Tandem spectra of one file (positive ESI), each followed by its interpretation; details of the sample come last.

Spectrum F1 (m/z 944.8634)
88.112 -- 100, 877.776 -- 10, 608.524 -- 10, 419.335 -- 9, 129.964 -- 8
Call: Composition C60H114NO6+; not identified further. Class: Glycerolipids.
Assigned peaks: 608.524 C37H70NO5+

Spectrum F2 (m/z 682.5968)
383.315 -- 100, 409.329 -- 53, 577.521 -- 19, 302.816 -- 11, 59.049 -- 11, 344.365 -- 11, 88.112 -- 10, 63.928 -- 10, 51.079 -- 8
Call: Likely formula C41H76O6 ([M+NH4]+, ion C41H80NO6+). Class: Glycerolipids.
Assigned peaks: 59.049 C3H7O+; 383.315 C23H43O4+; 577.521 C40H67NO+•

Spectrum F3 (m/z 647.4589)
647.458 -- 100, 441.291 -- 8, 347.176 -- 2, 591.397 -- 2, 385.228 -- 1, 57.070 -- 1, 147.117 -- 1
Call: Likely formula C42H63O3P ([M+H]+, ion C42H64O3P+). Class: Benzene and substituted derivatives.
Assigned peaks: 57.070 C4H9+; 147.117 C11H15+; 347.176 C20H28O3P+; 591.397 C38H56O3P+; 647.458 C42H64O3P+ precursor
Ranked candidates for C42H63O3P [M+H]+: Irgafos 168, CC(C)(C)c1ccc(OP(Oc2ccc(C(C)(C)C)cc2C(C)(C)C)Oc2ccc(C(C)(C)C)cc2C(C)(C)C)c(C(C)(C)C)c1 (0.44); tris(3,5-ditert-butylphenyl) phosphite, CC(C)(C)c1cc(OP(Oc2cc(C(C)(C)C)cc(C(C)(C)C)c2)Oc2cc(C(C)(C)C)cc(C(C)(C)C)c2)cc(C(C)(C)C)c1 (0.03); something else (0.53)

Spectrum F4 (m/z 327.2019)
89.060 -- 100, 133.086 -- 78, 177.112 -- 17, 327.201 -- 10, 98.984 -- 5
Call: Composition C14H31O8+; not identified further. Class: Organooxygen compounds.
Assigned peaks: 89.060 C4H9O2+; 133.086 C6H13O3+; 177.112 C8H17O4+; 327.201 C14H31O8+ precursor

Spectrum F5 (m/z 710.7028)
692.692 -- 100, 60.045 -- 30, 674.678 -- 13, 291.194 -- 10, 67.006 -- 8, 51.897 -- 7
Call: Likely formula C45H91NO4 ([M+H]+, ion C45H92NO4+). Class: Sphingolipids.
Assigned peaks: 60.045 C2H6NO+; 692.692 C45H90NO3+

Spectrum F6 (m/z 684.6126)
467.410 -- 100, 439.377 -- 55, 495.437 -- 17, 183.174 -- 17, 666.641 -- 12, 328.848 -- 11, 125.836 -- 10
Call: triacylglycerol; TG 38:0; C41H78O6; [M+NH4]+.
Assigned peaks: 183.174 C12H23O+; 439.377 C27H51O4+; 467.410 C29H55O4+

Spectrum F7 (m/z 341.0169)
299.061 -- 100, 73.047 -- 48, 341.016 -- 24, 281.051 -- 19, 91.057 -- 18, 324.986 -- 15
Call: Not annotated.

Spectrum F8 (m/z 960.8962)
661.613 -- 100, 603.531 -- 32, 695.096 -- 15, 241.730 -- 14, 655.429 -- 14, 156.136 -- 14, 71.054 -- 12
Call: [M+NH4]+ of TG 58:2, C61H114O6 (rule-based lipid annotation).
Assigned peaks: 661.613 C43H81O4+

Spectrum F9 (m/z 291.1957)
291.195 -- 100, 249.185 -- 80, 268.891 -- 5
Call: Composition C18H27O3+; not identified further.
Assigned peaks: 249.185 C16H25O2+; 291.195 C18H27O3+ precursor

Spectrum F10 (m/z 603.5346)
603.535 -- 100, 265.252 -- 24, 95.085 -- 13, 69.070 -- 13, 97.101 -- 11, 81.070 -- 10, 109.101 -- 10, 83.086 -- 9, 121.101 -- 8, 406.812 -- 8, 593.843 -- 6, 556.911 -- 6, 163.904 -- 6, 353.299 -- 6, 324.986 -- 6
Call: Likely formula C39H72O5 ([M+H-H2O]+, ion C39H71O4+). Class: Glycerolipids.
Assigned peaks: 69.070 C5H9+; 81.070 C6H9+; 83.086 C6H11+; 95.085 C7H11+; 97.101 C7H13+; 109.101 C8H13+; 121.101 C9H13+; 265.252 C18H33O+; 603.535 C39H71O4+ precursor

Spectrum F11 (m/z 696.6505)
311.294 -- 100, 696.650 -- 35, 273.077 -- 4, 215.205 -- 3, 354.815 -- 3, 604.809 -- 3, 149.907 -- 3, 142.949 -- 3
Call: Composition C43H86NO5+; not identified further.
Assigned peaks: 311.294 C20H39O2+; 696.650 C43H86NO5+ precursor

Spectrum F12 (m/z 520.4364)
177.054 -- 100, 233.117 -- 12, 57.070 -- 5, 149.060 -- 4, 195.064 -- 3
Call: Likely formula C32H54O4 ([M+NH4]+, ion C32H58NO4+).
Assigned peaks: 57.070 C4H9+; 149.060 C9H9O2+; 177.054 C10H9O3+; 233.117 C14H17O3+

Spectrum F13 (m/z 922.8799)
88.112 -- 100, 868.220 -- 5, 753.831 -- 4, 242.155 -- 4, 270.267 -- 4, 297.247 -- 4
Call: Composition C58H116NO6+; not identified further. Class: Glycerolipids.

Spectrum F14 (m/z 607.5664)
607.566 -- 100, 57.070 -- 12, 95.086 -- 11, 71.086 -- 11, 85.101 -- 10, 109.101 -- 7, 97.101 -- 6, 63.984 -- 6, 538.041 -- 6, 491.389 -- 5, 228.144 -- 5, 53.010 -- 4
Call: Composition C39H75O4+; not identified further.
Assigned peaks: 57.070 C4H9+; 71.086 C5H11+; 85.101 C6H13+; 95.086 C7H11+; 97.101 C7H13+; 109.101 C8H13+; 607.566 C39H75O4+ precursor

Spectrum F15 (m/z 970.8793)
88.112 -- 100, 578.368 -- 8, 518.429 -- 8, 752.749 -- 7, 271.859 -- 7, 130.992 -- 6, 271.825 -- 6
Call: Composition C62H116NO6+; not identified further.
Assigned peaks: 752.749 C48H98NO4+

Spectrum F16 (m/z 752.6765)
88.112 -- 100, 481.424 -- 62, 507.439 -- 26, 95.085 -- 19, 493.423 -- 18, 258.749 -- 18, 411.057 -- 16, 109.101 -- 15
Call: Composition C46H90NO6+; not identified further. Class: Glycerolipids.
Assigned peaks: 95.085 C7H11+; 109.101 C8H13+; 481.424 C30H57O4+; 507.439 C32H59O4+

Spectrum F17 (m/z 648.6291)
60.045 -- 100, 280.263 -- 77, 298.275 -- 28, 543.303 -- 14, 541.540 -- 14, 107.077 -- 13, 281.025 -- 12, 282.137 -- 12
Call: Composition C42H82NO3+; not identified further. Class: Sphingolipids.
Assigned peaks: 60.045 C2H6NO+; 280.263 C18H34NO+; 298.275 C18H36NO2+

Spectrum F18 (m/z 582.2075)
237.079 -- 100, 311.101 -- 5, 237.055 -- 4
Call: Unknown.

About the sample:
Organism or sample type: Homo sapiens
Instrument: Thermo Q Exactive Orbitrap
Material: LNCaP AI cells
Method: positive polarity, reversed-phase C18
Extract: butanol-methanol (1:1)
Sample: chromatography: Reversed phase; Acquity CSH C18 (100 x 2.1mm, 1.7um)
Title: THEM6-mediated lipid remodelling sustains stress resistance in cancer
